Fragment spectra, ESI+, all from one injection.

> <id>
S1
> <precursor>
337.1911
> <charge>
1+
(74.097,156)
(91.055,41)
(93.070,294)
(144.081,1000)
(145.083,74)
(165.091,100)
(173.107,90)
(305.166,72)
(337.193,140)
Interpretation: Level 2: Catharanthine | C21H24N2O2 | [M+H]+ | COC(=O)C12CC3C=C(CC)C1N(CCc1c2[nH]c2ccccc12)C3. Compound class: Alkaloids and derivatives / Ibogan-type alkaloids. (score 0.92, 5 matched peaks). Retention time: 6.5 min.
Peaks: 93.070 = C7H9+; 144.081 = C10H10N+; 165.091 = C10H13O2+; 173.107 = C11H13N2+; 337.193 = C21H25N2O2+ precursor

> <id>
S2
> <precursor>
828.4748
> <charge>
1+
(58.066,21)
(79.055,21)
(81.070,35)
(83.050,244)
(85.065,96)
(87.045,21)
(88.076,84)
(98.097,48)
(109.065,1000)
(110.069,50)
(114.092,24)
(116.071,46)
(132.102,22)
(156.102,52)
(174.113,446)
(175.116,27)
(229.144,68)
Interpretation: [M+H]+ of josamycin (C42H69NO15); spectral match. COC1C(OC(C)=O)CC(=O)OC(C)CC=CC=CC(O)C(C)CC(CC=O)C1OC1OC(C)C(OC2CC(C)(O)C(OC(=O)CC(C)C)C(C)O2)C(N(C)C)C1O. Compound class: Organic oxygen compounds > Organooxygen compounds. Retention time: 6.5 min.
Peaks: 79.055 = C6H7+; 81.070 = C6H9+; 83.050 = C5H7O+; 85.065 = C5H9O+ (piece *C(=O)CC(C)C); 87.045 = C4H7O2+; 88.076 = C4H10NO+; 98.097 = C6H12N+; 109.065 = C7H9O+; 114.092 = C6H12NO+; 116.071 = C5H10NO2+; 132.102 = C6H14NO2+; 156.102 = C8H14NO2+; 174.113 = C8H16NO3+; 229.144 = C12H21O4+ (piece *C1CC(C)(O)C(OC(=O)CC(C)C)C(C)O1)

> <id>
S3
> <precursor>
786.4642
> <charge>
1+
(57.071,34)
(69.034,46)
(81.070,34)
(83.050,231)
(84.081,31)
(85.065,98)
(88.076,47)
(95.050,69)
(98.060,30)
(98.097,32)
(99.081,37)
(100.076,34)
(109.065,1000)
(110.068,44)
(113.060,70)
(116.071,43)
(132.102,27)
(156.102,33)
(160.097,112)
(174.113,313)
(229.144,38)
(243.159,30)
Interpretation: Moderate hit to Turimycin H-5, COC1C(O)CC(=O)OC(C)CC=CC=CC(O)C(C)CC(CC=O)C1OC1OC(C)C(OC2CC(C)(O)C(OC(=O)CC(C)C)C(C)O2)C(N(C)C)C1O; C40H67NO14 as [M+H]+. The formula is firmer than the structure. Class: Organooxygen compounds. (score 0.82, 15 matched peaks). Retention time: 6.5 min.
Peaks: 57.071 = C4H9+; 81.070 = C6H9+; 83.050 = C5H7O+; 84.081 = C5H10N+; 85.065 = C5H9O+; 88.076 = C4H10NO+; 98.097 = C6H12N+; 100.076 = C5H10NO+; 109.065 = C7H9O+; 116.071 = C5H10NO2+; 132.102 = C6H14NO2+; 156.102 = C8H14NO2+; 174.113 = C8H16NO3+; 229.144 = C12H21O4+

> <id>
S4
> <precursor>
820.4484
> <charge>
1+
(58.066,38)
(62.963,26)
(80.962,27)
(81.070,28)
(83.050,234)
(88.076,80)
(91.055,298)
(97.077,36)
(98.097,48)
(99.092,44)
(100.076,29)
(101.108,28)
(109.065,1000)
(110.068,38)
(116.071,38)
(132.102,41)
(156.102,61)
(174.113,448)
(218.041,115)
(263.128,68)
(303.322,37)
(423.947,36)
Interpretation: Composition C43H66NO14+; not identified further. Likely class: Organooxygen compounds. Retention time: 6.6 min.
Peaks: 83.050 = C5H7O+; 88.076 = C4H10NO+; 91.055 = C7H7+; 98.097 = C6H12N+; 109.065 = C7H9O+; 132.102 = C6H14NO2+; 156.102 = C8H14NO2+; 174.113 = C8H16NO3+; 263.128 = C15H19O4+

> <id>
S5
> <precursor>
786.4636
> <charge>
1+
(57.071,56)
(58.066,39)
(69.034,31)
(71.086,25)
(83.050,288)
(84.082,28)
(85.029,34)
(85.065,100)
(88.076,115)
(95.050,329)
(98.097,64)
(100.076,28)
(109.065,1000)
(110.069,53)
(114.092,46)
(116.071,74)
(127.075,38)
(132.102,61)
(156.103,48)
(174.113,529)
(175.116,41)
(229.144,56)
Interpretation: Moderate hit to Turimycin H-5, COC1C(O)CC(=O)OC(C)CC=CC=CC(O)C(C)CC(CC=O)C1OC1OC(C)C(OC2CC(C)(O)C(OC(=O)CC(C)C)C(C)O2)C(N(C)C)C1O; C40H67NO14 as [M+H]+. The formula is firmer than the structure. Class: Organic oxygen compounds / Organooxygen compounds. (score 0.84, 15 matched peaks). Retention time: 6.7 min.
Peaks: 57.071 = C4H9+; 58.066 = C3H8N+; 83.050 = C5H7O+; 84.082 = C5H10N+; 85.065 = C5H9O+; 88.076 = C4H10NO+; 98.097 = C6H12N+; 100.076 = C5H10NO+; 109.065 = C7H9O+; 114.092 = C6H12NO+; 116.071 = C5H10NO2+; 127.075 = C7H11O2+; 132.102 = C6H14NO2+; 156.103 = C8H14NO2+; 174.113 = C8H16NO3+; 229.144 = C12H21O4+

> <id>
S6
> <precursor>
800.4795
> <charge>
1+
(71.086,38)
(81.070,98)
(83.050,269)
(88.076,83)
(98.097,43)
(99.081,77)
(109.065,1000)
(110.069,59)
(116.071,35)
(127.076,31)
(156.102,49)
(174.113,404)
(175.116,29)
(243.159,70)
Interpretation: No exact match. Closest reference: Turimycin H-5, COC1C(O)CC(=O)OC(C)CC=CC=CC(O)C(C)CC(CC=O)C1OC1OC(C)C(OC2CC(C)(O)C(OC(=O)CC(C)C)C(C)O2)C(N(C)C)C1O ([M+H]+ 786.4634), shifted by +14.0157 (+CH2). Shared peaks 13, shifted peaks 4. Ion C41H70NO14+, neutral C41H69NO14. Probably one more CH2 (methylated form or homolog); the site is not known. Retention time: 6.7 min.
Peaks: 71.086 = C5H11+; 81.070 = C6H9+; 83.050 = C5H7O+; 88.076 = C4H10NO+; 98.097 = C6H12N+; 99.081 = C6H11O+; 109.065 = C7H9O+; 116.071 = C5H10NO2+; 127.076 = C7H11O2+; 156.102 = C8H14NO2+; 174.113 = C8H16NO3+; 243.159 = C13H23O4+

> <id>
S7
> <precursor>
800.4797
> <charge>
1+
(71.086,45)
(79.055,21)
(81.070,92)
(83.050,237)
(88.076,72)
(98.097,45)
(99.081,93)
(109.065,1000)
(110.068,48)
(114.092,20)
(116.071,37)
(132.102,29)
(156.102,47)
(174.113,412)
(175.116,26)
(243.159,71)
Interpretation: Level 3: related to the [M+H]+ ion of Turimycin H-5, COC1C(O)CC(=O)OC(C)CC=CC=CC(O)C(C)CC(CC=O)C1OC1OC(C)C(OC2CC(C)(O)C(OC(=O)CC(C)C)C(C)O2)C(N(C)C)C1O, with +CH2 (+14.0157 Da). (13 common, 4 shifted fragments) Formula C41H69NO14, [M+H]+. Suggests one more CH2 (methylated form or homolog). Retention time: 6.8 min.
Peaks: 71.086 = C5H11+; 79.055 = C6H7+; 81.070 = C6H9+; 83.050 = C5H7O+; 88.076 = C4H10NO+; 98.097 = C6H12N+; 99.081 = C6H11O+; 109.065 = C7H9O+; 114.092 = C6H12NO+; 116.071 = C5H10NO2+; 132.102 = C6H14NO2+; 156.102 = C8H14NO2+; 174.113 = C8H16NO3+; 243.159 = C13H23O4+

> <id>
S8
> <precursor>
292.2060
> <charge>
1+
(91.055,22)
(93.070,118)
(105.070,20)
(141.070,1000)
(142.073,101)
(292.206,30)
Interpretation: [M+H]+ of Terbinafine (C21H25N); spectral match. CN(CC=CC#CC(C)(C)C)Cc1cccc2ccccc12. (Benzenoids > Naphthalenes). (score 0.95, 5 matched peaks). Retention time: 6.8 min.
Peaks: 91.055 = C7H7+ benzyl/tropylium; 93.070 = C7H9+; 105.070 = C8H9+; 141.070 = C11H9+ (piece *Cc1cccc2ccccc12); 292.206 = C21H26N+ precursor

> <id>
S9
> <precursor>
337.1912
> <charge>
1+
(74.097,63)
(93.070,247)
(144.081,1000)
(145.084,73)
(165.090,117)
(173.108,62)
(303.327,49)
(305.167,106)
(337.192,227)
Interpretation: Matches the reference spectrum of Catharanthine. Formula C21H24N2O2, ion [M+H]+, structure CCC1=CC2CN3CCc4c([nH]c5ccccc45)C(C(=O)OC)(C2)C13. (Ibogan-type alkaloids). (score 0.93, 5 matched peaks). Retention time: 6.8 min.
Peaks: 93.070 = C7H9+; 144.081 = C10H10N+; 165.090 = C10H13O2+; 173.108 = C11H13N2+; 337.192 = C21H25N2O2+ precursor

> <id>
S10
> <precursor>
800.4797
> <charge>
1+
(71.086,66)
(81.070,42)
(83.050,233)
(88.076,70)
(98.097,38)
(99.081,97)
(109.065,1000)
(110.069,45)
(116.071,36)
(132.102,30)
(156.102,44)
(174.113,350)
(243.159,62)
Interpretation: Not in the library, but it fragments like Turimycin H-5 (COC1C(O)CC(=O)OC(C)CC=CC=CC(O)C(C)CC(CC=O)C1OC1OC(C)C(OC2CC(C)(O)C(OC(=O)CC(C)C)C(C)O2)C(N(C)C)C1O) offset by +14.0157 = +CH2. (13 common, 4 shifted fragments) That gives C41H69NO14 ([M+H]+). Probably one more CH2 (methylated form or homolog); the site is not known. Retention time: 7.0 min.
Peaks: 71.086 = C5H11+; 81.070 = C6H9+; 83.050 = C5H7O+; 88.076 = C4H10NO+; 98.097 = C6H12N+; 99.081 = C6H11O+; 109.065 = C7H9O+; 116.071 = C5H10NO2+; 132.102 = C6H14NO2+; 156.102 = C8H14NO2+; 174.113 = C8H16NO3+; 243.159 = C13H23O4+

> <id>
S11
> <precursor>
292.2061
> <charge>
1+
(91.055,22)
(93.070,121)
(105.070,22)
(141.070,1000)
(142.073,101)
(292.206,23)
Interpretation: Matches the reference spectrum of Terbinafine. Formula C21H25N, ion [M+H]+, structure c1cccc2cccc(CN(C)CC=CC#CC(C)(C)C)c12. Belongs to Benzenoids > Naphthalenes. Retention time: 7.0 min.
Peaks: 91.055 = C7H7+ benzyl/tropylium; 93.070 = C7H9+; 105.070 = C8H9+; 141.070 = C11H9+ (piece *Cc1cccc2ccccc12); 292.206 = C21H26N+ precursor

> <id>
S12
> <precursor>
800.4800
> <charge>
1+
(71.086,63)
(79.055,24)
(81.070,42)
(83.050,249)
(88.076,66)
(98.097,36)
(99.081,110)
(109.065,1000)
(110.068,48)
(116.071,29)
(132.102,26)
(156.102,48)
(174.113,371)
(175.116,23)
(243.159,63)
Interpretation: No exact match. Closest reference: Turimycin H-5, COC1C(O)CC(=O)OC(C)CC=CC=CC(O)C(C)CC(CC=O)C1OC1OC(C)C(OC2CC(C)(O)C(OC(=O)CC(C)C)C(C)O2)C(N(C)C)C1O ([M+H]+ 786.4634), shifted by +14.0157 (+CH2). 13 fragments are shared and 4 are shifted. That gives C41H69NO14 ([M+H]+). Probably one more CH2 (methylated form or homolog); the site is not known. Retention time: 7.1 min.
Peaks: 71.086 = C5H11+; 79.055 = C6H7+; 81.070 = C6H9+; 83.050 = C5H7O+; 88.076 = C4H10NO+; 98.097 = C6H12N+; 99.081 = C6H11O+; 109.065 = C7H9O+; 116.071 = C5H10NO2+; 132.102 = C6H14NO2+; 156.102 = C8H14NO2+; 174.113 = C8H16NO3+; 243.159 = C13H23O4+

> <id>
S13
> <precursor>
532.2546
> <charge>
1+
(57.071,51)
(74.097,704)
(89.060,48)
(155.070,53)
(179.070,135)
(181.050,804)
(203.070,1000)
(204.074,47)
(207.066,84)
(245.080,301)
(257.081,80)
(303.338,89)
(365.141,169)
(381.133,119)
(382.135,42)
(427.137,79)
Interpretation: No confident match or formula. Retention time: 7.1 min.

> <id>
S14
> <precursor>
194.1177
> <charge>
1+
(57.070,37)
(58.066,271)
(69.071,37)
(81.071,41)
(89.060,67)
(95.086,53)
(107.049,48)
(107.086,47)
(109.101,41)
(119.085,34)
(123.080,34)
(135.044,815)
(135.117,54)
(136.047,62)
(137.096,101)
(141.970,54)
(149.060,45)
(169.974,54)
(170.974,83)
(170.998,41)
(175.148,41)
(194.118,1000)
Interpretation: Composition C11H16NO2+; not identified further. Retention time: 7.1 min.
Peaks: 57.070 = C4H9+; 58.066 = C3H8N+; 69.071 = C5H9+; 81.071 = C6H9+; 95.086 = C7H11+; 107.049 = C7H7O+; 107.086 = C8H11+; 109.101 = C8H13+; 119.085 = C9H11+; 123.080 = C8H11O+; 135.044 = C8H7O2+; 135.117 = C10H15+; 137.096 = C9H13O+; 149.060 = C9H9O2+; 194.118 = C11H16NO2+ precursor
Candidates for C11H16NO2 [M]+, with the chance of each: (4-carboxyphenyl)methyl-trimethylazanium, C[N+](C)(C)Cc1ccc(C(=O)O)cc1, p=28%; not listed, p=72%

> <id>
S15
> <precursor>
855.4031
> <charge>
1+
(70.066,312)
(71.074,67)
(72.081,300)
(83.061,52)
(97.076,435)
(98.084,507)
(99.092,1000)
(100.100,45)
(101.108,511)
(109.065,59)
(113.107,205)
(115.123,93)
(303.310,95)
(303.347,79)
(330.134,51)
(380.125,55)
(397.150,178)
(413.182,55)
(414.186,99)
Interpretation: Composition C43H59N4O14+; not identified further. Likely class: Naphthofurans. Retention time: 7.1 min.
Peaks: 70.066 = C4H8N+; 72.081 = C4H10N+; 83.061 = C4H7N2+; 97.076 = C5H9N2+; 99.092 = C5H11N2+; 101.108 = C5H13N2+; 109.065 = C7H9O+; 113.107 = C6H13N2+; 115.123 = C6H15N2+; 330.134 = C18H20NO5+; 380.125 = C20H18N3O5+; 414.186 = C30H24NO+

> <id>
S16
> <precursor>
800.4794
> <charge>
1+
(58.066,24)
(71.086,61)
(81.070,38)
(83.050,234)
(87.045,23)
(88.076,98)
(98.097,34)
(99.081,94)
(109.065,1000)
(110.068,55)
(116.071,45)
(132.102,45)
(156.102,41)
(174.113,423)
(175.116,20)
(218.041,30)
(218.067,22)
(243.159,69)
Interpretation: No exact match. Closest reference: Turimycin H-5, COC1C(O)CC(=O)OC(C)CC=CC=CC(O)C(C)CC(CC=O)C1OC1OC(C)C(OC2CC(C)(O)C(OC(=O)CC(C)C)C(C)O2)C(N(C)C)C1O ([M+H]+ 786.4634), shifted by +14.0157 (+CH2). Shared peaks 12, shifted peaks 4. Likely C41H69NO14, observed as [M+H]+. Probably one more CH2 (methylated form or homolog); the site is not known. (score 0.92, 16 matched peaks). Retention time: 7.2 min.
Peaks: 58.066 = C3H8N+; 71.086 = C5H11+; 81.070 = C6H9+; 83.050 = C5H7O+; 87.045 = C4H7O2+; 88.076 = C4H10NO+; 98.097 = C6H12N+; 99.081 = C6H11O+; 109.065 = C7H9O+; 116.071 = C5H10NO2+; 132.102 = C6H14NO2+; 156.102 = C8H14NO2+; 174.113 = C8H16NO3+; 243.159 = C13H23O4+

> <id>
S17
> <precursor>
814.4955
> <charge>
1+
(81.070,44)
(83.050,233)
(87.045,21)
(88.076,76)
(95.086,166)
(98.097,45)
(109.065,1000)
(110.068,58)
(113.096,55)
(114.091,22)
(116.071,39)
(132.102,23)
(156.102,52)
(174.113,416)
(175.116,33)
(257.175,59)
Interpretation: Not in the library, but it fragments like Turimycin H-5 (COC1C(O)CC(=O)OC(C)CC=CC=CC(O)C(C)CC(CC=O)C1OC1OC(C)C(OC2CC(C)(O)C(OC(=O)CC(C)C)C(C)O2)C(N(C)C)C1O) offset by +28.0313 = +C2H4. 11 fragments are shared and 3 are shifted. Ion C42H72NO14+, neutral C42H71NO14. Treat the relationship as a lead only. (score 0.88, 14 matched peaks). Retention time: 7.2 min.
Peaks: 81.070 = C6H9+; 83.050 = C5H7O+; 87.045 = C4H7O2+; 88.076 = C4H10NO+; 98.097 = C6H12N+; 109.065 = C7H9O+; 113.096 = C7H13O+; 114.091 = C6H12NO+; 116.071 = C5H10NO2+; 132.102 = C6H14NO2+; 156.102 = C8H14NO2+; 174.113 = C8H16NO3+; 257.175 = C14H25O4+

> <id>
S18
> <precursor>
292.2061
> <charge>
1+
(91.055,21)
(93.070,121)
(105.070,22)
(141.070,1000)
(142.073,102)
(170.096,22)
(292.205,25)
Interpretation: Terbinafine, C21H25N, [M+H]+, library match (level 2). SMILES CN(CC=CC#CC(C)(C)C)Cc1cccc2ccccc12. Class: Benzenoids > Naphthalenes. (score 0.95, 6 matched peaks). Retention time: 7.2 min.
Peaks: 91.055 = C7H7+ benzyl/tropylium; 93.070 = C7H9+; 105.070 = C8H9+; 141.070 = C11H9+ (piece *Cc1cccc2ccccc12); 170.096 = C12H12N+ (piece *N(C)Cc1cccc2ccccc12); 292.205 = C21H26N+ precursor

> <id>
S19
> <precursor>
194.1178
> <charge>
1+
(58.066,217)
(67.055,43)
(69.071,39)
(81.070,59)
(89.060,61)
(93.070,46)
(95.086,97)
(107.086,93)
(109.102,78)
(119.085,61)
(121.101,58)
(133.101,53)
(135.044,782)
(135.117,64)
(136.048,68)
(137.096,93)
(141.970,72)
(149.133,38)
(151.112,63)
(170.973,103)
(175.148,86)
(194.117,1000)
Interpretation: Composition C11H16NO2+; not identified further. Retention time: 7.4 min.
Peaks: 58.066 = C3H8N+; 67.055 = C5H7+; 69.071 = C5H9+; 81.070 = C6H9+; 93.070 = C7H9+; 95.086 = C7H11+; 107.086 = C8H11+; 109.102 = C8H13+; 119.085 = C9H11+; 121.101 = C9H13+; 133.101 = C10H13+; 135.044 = C8H7O2+; 135.117 = C10H15+; 137.096 = C9H13O+; 151.112 = C10H15O+; 194.117 = C11H16NO2+ precursor
Candidates for C11H16NO2 [M]+, with the chance of each: (4-carboxyphenyl)methyl-trimethylazanium, C[N+](C)(C)Cc1ccc(C(=O)O)cc1, p=30%; not listed, p=70%

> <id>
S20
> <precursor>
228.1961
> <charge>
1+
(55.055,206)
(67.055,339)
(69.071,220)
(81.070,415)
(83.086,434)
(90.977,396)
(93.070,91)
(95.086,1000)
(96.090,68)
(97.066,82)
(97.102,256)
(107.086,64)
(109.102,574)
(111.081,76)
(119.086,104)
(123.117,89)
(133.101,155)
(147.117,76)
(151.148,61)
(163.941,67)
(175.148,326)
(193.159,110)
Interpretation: Composition C13H26NO2+; not identified further. Likely class: Fatty Acyls. Retention time: 7.4 min.
Peaks: 55.055 = C4H7+; 67.055 = C5H7+; 69.071 = C5H9+; 81.070 = C6H9+; 83.086 = C6H11+; 93.070 = C7H9+; 95.086 = C7H11+; 97.066 = C6H9O+; 97.102 = C7H13+; 107.086 = C8H11+; 109.102 = C8H13+; 111.081 = C7H11O+; 119.086 = C9H11+; 123.117 = C9H15+; 133.101 = C10H13+; 147.117 = C11H15+; 151.148 = C11H19+; 175.148 = C13H19+; 193.159 = C13H21O+

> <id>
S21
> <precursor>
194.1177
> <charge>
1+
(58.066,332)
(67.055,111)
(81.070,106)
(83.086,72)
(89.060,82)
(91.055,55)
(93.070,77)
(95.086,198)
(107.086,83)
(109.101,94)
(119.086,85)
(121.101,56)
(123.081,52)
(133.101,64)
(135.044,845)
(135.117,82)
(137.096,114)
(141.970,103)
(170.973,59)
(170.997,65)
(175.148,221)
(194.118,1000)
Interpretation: Composition C11H16NO2+; not identified further. Retention time: 7.5 min.
Peaks: 58.066 = C3H8N+; 67.055 = C5H7+; 81.070 = C6H9+; 83.086 = C6H11+; 91.055 = C7H7+; 93.070 = C7H9+; 95.086 = C7H11+; 107.086 = C8H11+; 109.101 = C8H13+; 119.086 = C9H11+; 121.101 = C9H13+; 123.081 = C8H11O+; 133.101 = C10H13+; 135.044 = C8H7O2+; 135.117 = C10H15+; 137.096 = C9H13O+; 194.118 = C11H16NO2+ precursor
Candidates for C11H16NO2 [M]+, with the chance of each: (4-carboxyphenyl)methyl-trimethylazanium, C[N+](C)(C)Cc1ccc(C(=O)O)cc1, p=16%; not listed, p=84%

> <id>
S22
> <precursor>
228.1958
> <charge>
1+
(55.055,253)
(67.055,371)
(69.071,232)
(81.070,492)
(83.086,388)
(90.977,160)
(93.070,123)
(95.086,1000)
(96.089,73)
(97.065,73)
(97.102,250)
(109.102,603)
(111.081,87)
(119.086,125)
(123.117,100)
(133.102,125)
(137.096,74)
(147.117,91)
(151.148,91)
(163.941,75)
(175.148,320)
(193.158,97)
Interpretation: Composition C13H26NO2+; not identified further. Retention time: 7.6 min.
Peaks: 55.055 = C4H7+; 67.055 = C5H7+; 69.071 = C5H9+; 81.070 = C6H9+; 83.086 = C6H11+; 93.070 = C7H9+; 95.086 = C7H11+; 97.065 = C6H9O+; 97.102 = C7H13+; 109.102 = C8H13+; 111.081 = C7H11O+; 119.086 = C9H11+; 123.117 = C9H15+; 133.102 = C10H13+; 147.117 = C11H15+; 151.148 = C11H19+; 175.148 = C13H19+

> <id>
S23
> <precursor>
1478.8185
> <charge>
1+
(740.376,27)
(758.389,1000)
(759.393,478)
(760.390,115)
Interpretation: Unassigned. Retention time: 7.6 min.

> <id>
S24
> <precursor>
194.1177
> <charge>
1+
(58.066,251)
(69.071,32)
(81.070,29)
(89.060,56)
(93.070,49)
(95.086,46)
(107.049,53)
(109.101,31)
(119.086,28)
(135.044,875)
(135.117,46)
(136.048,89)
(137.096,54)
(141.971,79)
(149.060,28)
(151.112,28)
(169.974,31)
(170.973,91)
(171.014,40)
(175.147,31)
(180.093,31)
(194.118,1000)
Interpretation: Composition C11H16NO2+; not identified further. Retention time: 8.1 min.
Peaks: 58.066 = C3H8N+; 93.070 = C7H9+; 95.086 = C7H11+; 107.049 = C7H7O+; 135.044 = C8H7O2+; 135.117 = C10H15+; 137.096 = C9H13O+; 194.118 = C11H16NO2+ precursor
Candidates for C11H16NO2 [M]+, with the chance of each: (4-carboxyphenyl)methyl-trimethylazanium, C[N+](C)(C)Cc1ccc(C(=O)O)cc1, p=30%; not listed, p=70%

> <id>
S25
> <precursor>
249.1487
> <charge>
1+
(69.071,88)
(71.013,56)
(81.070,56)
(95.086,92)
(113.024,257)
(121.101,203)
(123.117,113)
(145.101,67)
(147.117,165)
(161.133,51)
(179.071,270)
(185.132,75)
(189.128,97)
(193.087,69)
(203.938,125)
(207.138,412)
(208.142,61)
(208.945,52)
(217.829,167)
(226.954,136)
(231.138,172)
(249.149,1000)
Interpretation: Composition C15H21O3+; not identified further. Retention time: 8.2 min.
Peaks: 69.071 = C5H9+; 71.013 = C3H3O2+; 81.070 = C6H9+; 95.086 = C7H11+; 113.024 = C5H5O3+; 121.101 = C9H13+; 123.117 = C9H15+; 145.101 = C11H13+; 147.117 = C11H15+; 161.133 = C12H17+; 179.071 = C10H11O3+; 185.132 = C14H17+; 189.128 = C13H17O+; 193.087 = C11H13O3+; 207.138 = C13H19O2+; 231.138 = C15H19O2+; 249.149 = C15H21O3+ precursor

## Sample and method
MS platform: Q Exactive HF
Study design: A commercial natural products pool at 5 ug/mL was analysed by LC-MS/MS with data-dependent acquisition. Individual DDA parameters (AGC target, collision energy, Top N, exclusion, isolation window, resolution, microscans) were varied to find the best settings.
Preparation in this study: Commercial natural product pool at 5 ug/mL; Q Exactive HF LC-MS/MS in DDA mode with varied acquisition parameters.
Method: DDA, isolation window setting 3
Material: commercial natural products pool
Dose: 5 ug/mL
Dataset: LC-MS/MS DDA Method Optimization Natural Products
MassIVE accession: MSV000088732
